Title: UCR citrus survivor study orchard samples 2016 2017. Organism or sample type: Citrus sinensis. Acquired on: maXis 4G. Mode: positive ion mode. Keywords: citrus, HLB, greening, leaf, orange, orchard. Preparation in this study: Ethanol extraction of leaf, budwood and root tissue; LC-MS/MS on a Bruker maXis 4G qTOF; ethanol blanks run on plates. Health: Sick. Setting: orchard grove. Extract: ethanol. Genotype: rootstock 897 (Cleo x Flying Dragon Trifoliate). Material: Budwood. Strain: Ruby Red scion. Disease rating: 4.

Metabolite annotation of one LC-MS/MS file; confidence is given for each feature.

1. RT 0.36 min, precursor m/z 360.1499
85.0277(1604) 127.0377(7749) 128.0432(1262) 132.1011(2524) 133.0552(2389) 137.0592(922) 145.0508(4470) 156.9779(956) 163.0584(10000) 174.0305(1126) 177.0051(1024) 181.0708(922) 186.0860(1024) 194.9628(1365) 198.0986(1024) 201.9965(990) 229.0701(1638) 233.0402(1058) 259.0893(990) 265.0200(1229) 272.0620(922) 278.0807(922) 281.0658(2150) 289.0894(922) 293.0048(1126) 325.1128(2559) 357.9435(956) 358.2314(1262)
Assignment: Fragment formulas: 325.1128 C12H21O10+, 229.0701 C10H13O6+, 163.0584 C6H11O5+, 137.0592 C8H9O2+, 127.0377 C6H7O3+, 85.0277 C4H5O2+. Composition C12H26NO11+; not identified further.

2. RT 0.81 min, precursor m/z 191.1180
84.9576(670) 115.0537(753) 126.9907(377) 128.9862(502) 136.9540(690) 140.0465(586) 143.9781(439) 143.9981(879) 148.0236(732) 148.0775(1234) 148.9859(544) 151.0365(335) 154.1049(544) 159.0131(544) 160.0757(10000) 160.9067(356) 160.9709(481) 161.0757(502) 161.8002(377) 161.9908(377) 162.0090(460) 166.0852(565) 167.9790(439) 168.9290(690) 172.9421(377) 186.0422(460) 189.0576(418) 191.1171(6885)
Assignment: Likely formula C11H14N2O ([M+H]+, ion C11H15N2O+). Class: Indoles and derivatives.
Structure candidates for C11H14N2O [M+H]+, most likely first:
N-Methylserotonin, CNCCc1c[nH]c2ccc(O)cc12 0.32
Norpsilocin, CNCCc1c[nH]c2cccc(O)c12 0.23
alline, CN1CCC2(O)c3ccccc3NC12 0.06
other 0.39

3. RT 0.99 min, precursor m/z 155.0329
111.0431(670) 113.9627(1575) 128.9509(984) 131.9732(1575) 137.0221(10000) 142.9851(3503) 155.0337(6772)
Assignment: Likely formula C7H6O4 ([M+H]+, ion C7H7O4+). Class: Benzene and substituted derivatives.
Structure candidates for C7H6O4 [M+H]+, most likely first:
2,6-Dihydroxybenzoic acid, O=C(O)c1c(O)cccc1O 0.22
2,5-dihydroxybenzoic acid, O=C(O)c1cc(O)ccc1O 0.08
2,3-Dihydroxybenzoic acid, O=C(O)c1cccc(O)c1O 0.07
2,4-Dihydroxybenzoic acid, O=C(O)c1ccc(O)cc1O 0.06
other 0.57

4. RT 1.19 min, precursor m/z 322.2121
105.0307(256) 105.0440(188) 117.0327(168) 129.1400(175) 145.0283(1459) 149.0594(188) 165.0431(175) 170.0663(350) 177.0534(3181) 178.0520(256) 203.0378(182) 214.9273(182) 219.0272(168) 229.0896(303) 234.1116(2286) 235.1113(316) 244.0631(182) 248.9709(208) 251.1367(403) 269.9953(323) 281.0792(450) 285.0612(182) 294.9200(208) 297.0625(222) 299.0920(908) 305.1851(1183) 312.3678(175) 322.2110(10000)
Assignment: Likely formula C17H27N3O3 ([M+H]+, ion C17H28N3O3+).
Structure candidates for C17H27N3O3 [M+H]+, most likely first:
COc1cc(C=CC(=O)NCCCNCCCCN)ccc1O (in silico) 0.18
COc1cc(C=CC(=O)NCCCCNCCCN)ccc1O 0.15
other 0.67

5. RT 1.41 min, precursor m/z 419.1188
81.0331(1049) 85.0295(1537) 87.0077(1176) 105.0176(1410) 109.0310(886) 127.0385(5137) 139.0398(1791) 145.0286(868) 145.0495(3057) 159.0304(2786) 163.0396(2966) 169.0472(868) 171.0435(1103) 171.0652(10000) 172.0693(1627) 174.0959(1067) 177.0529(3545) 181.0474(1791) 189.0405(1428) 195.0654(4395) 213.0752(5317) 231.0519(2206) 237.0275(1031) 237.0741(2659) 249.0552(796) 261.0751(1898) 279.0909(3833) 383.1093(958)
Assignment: Likely formula C17H22O12 ([M+H]+, ion C17H23O12+). Class: Organooxygen compounds.
Structure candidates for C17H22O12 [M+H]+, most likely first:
COc1cc(OC2OC(COC(=O)CC(=O)O)C(O)C(O)C2O)cc(OC)c1O (in silico) 0.10
COc1cc(OC2OC(COC(=O)CC(=O)O)C(O)C(O)C2O)cc(O)c1OC (in silico) 0.03
other 0.87

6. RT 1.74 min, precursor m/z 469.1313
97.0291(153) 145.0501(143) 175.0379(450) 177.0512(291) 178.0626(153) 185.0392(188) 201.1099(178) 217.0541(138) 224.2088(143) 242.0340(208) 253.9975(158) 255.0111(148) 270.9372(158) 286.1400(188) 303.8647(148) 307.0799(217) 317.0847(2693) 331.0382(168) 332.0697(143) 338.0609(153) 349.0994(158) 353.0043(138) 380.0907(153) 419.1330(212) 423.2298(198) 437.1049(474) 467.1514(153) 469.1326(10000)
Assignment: Likely formula C19H26O12 ([M+Na]+, ion C19H26NaO12+).

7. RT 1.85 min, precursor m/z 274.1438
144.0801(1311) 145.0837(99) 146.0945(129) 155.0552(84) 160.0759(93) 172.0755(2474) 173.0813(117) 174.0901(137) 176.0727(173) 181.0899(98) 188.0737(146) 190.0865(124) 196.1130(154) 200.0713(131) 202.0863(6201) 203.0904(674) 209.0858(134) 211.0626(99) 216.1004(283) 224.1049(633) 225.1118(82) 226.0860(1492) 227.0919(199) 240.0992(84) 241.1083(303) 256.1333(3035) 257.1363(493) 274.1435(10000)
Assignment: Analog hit: Ribalinine | Cn1c2c(c(=O)c3ccccc31)CC(O)C(C)(C)O2 | [M+H]+ | delta +14.0157 | +CH2. Likely C16H19NO3, observed as [M+H]+. The formula is firmer than the structure.

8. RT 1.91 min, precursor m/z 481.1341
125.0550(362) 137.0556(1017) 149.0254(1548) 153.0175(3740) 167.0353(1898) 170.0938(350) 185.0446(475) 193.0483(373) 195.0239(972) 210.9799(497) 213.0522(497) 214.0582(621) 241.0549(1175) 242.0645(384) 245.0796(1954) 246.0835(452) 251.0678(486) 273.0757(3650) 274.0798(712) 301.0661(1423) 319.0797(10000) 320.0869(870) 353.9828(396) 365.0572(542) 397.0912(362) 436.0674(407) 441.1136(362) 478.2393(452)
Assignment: Likely formula C22H24O12 ([M+H]+, ion C22H25O12+). Class: Flavonoids.
Structure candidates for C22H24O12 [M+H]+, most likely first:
COc1ccc(C2Oc3cc(OC4OC(CO)C(O)C(O)C4O)cc(O)c3C(=O)C2O)cc1O (in silico) 0.07
COc1cc(C2Oc3cc(OC4OC(CO)C(O)C(O)C4O)cc(O)c3C(=O)C2O)ccc1O (in silico) 0.06
other 0.87

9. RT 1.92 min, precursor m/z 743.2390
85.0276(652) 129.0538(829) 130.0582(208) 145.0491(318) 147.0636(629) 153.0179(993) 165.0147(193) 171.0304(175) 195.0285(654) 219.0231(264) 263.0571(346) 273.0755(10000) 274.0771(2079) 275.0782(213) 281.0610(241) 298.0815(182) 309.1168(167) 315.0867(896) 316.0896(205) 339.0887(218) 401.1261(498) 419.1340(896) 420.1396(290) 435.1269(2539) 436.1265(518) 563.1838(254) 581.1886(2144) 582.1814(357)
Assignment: Likely formula C33H42O19 ([M+H]+, ion C33H43O19+). Class: Flavonoids.

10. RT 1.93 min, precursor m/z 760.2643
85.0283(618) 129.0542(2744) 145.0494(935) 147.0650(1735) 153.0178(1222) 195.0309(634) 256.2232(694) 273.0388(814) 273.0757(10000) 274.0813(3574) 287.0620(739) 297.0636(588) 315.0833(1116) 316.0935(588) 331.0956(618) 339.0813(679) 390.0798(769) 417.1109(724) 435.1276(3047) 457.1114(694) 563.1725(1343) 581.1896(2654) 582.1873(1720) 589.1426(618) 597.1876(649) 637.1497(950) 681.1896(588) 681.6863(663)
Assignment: Peaks explained: 582.1873 C19H36NO19+, 563.1725 C27H31O13+, 435.1276 C21H23O10+, 273.0757 C15H13O5+, 147.0650 C6H11O4+, 129.0542 C6H9O3+. Likely formula C33H42O19 ([M+NH4]+, ion C33H46NO19+). Class: Flavonoids.
Structure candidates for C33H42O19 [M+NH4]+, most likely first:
CC1OC(OCC2OC(Oc3cc(O)c4c(c3)OC(c3ccc(OC5OC(CO)C(O)C(O)C5O)cc3)CC4=O)C(O)C(O)C2O)C(O)C(O)C1O 0.16
CC1OC(OC2C(Oc3cc(O)c4c(c3)OC(c3ccc(O)cc3)CC4=O)OC(CO)C(O)C2O)C(O)C(O)C1OC1OC(CO)C(O)C(O)C1O 0.11
CC1OC(OC2C(Oc3cc(O)c4c(c3)OC(c3ccc(OC5OC(CO)C(O)C(O)C5O)cc3)CC4=O)OC(CO)C(O)C2O)C(O)C(O)C1O 0.09
other 0.64

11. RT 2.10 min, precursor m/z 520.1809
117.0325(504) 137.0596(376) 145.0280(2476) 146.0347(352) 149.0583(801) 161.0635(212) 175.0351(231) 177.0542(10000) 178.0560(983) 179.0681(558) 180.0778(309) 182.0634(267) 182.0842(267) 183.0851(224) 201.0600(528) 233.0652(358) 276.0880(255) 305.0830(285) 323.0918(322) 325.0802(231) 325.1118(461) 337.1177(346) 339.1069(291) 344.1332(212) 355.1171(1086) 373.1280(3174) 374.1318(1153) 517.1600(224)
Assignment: Composition C25H30NO11+; not identified further. Class: Carboxylic acids and derivatives.

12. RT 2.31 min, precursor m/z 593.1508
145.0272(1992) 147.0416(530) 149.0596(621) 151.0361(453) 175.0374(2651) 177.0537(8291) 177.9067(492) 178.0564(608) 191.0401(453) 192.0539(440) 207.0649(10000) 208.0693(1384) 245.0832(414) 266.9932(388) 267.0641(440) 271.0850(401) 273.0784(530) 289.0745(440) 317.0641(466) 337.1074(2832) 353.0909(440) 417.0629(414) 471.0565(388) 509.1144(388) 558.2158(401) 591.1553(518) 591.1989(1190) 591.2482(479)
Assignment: Assigned ions: 337.1074 C20H17O5+, 207.0649 C11H11O4+, 177.0537 C10H9O3+. Likely formula C27H28O15 ([M+H]+, ion C27H29O15+). Class: Organooxygen compounds.

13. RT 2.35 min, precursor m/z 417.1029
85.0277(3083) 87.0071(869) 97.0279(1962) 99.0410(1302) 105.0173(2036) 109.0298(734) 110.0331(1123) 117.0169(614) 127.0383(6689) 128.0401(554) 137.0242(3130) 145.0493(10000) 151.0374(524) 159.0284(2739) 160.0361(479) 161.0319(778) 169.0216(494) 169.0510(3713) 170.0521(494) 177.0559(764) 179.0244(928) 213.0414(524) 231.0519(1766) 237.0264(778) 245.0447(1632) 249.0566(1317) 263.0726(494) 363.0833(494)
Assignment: Fragments: 145.0493 C6H9O4+, 127.0383 C6H7O3+. Likely formula C17H20O12 ([M+H]+, ion C17H21O12+).

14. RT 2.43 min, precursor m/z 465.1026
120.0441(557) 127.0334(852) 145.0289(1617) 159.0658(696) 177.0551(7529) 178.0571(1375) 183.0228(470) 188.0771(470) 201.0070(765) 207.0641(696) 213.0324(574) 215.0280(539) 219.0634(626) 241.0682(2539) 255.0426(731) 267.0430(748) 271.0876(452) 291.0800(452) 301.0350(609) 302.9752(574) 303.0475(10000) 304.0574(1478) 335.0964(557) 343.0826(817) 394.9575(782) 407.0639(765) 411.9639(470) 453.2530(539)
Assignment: Peaks explained: 303.0475 C15H11O7+, 241.0682 C11H13O6+, 177.0551 C10H9O3+. Composition C21H21O12+; not identified further.

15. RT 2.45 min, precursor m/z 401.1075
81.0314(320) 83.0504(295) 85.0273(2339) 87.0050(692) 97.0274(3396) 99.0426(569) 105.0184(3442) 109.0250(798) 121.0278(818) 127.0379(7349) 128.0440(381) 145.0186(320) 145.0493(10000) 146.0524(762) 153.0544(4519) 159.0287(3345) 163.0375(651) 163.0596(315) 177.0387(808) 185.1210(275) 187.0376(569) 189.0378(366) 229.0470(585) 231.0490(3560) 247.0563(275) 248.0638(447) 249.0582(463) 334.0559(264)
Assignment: Likely formula C17H20O11 ([M+H]+, ion C17H21O11+). Class: Organooxygen compounds.
Structure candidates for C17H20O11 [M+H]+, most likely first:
COC(=O)c1ccccc1OC1OC(COC(=O)CC(=O)O)C(O)C(O)C1O (in silico) 0.18
other 0.82

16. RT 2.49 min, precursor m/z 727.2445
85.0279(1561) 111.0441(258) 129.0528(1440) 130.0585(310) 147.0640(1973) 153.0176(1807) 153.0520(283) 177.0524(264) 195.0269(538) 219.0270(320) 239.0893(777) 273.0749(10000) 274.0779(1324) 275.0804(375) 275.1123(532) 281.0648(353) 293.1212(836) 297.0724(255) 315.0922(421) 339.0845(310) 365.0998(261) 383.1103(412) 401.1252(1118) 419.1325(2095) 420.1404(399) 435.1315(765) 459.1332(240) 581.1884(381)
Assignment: Main product ions: 419.1325 C21H23O9+, 273.0749 C15H13O5+, 153.0176 C7H5O4+, 147.0640 C6H11O4+. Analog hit: Theaflavanoside II | CC1OC(OC2C(Oc3cc(O)c4c(c3)OC(c3ccc(O)cc3)CC4=O)OC(COC3OCC(O)C(O)C3O)C(O)C2O)C(O)C(O)C1O | [M+H]+ | delta +14.0157 | +CH2. Likely C33H42O18, observed as [M+H]+. The link is tentative.

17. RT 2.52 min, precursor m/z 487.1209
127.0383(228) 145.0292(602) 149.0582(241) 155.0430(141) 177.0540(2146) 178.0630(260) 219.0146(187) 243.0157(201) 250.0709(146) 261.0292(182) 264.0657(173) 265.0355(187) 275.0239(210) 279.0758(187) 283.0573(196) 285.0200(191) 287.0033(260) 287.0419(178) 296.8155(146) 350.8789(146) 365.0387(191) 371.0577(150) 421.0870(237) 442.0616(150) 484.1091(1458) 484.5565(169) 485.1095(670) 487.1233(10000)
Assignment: Likely formula C22H24O11 ([M+Na]+, ion C22H24NaO11+). Class: Cinnamic acids and derivatives. This ion alone may not settle the call.

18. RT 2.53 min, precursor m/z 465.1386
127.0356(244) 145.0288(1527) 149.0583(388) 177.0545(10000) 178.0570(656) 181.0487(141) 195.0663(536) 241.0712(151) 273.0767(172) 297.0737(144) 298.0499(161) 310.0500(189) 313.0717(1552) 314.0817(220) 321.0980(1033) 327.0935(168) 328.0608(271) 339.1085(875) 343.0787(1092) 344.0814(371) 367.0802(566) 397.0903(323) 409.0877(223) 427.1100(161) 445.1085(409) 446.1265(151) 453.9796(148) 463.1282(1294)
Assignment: Fragments: 343.0787 C18H15O7+, 313.0717 C17H13O6+, 177.0545 C10H9O3+, 145.0288 C9H5O2+. Likely formula C22H24O11 ([M+H]+, ion C22H25O11+). Class: Cinnamic acids and derivatives.
Structure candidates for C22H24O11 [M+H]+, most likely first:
COc1cc(C=CC(=O)OCC2OC(Oc3c(C)occc3=O)C(O)C(O)C2O)ccc1O 0.49
other 0.51

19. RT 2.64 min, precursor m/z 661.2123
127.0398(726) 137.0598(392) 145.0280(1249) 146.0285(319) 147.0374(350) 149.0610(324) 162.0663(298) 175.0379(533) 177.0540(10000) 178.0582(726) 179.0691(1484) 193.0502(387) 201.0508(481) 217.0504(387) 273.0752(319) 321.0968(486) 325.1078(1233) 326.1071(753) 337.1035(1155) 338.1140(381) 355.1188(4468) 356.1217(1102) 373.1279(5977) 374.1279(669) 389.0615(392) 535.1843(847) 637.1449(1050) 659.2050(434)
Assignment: Composition C32H37O15+; not identified further.

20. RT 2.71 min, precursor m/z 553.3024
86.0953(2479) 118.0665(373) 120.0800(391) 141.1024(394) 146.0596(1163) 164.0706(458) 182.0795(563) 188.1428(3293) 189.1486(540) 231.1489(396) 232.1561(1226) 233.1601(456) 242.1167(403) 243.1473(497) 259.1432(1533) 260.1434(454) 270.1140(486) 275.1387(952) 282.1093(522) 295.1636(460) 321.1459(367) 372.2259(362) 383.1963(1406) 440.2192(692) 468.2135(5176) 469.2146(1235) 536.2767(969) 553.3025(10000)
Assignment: Likely formula C30H40N4O6 ([M+H]+, ion C30H41N4O6+).

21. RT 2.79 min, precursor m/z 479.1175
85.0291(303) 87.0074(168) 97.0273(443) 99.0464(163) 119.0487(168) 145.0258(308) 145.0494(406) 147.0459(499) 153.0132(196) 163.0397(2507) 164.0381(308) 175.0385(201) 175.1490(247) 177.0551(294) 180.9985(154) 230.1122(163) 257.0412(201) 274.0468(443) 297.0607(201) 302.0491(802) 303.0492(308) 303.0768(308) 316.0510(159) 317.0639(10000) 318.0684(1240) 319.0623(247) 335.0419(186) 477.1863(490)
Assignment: Tentative composition C22H23O12+. Class: Flavonoids.

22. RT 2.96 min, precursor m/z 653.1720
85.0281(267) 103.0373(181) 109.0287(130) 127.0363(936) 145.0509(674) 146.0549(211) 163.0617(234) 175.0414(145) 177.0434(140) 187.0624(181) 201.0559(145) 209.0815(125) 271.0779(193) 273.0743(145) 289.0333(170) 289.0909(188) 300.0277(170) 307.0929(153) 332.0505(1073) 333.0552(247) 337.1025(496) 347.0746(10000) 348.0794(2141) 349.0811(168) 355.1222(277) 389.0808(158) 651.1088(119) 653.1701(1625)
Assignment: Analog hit: Spinacetin 3-gentiobioside | COc1cc(-c2oc3cc(O)c(OC)c(O)c3c(=O)c2OC2OC(COC3OC(CO)C(O)C(O)C3O)C(O)C(O)C2O)ccc1O | [M+H]+ | delta -18.0106 | -H2O. Ion formula C29H33O17+. The link is tentative.
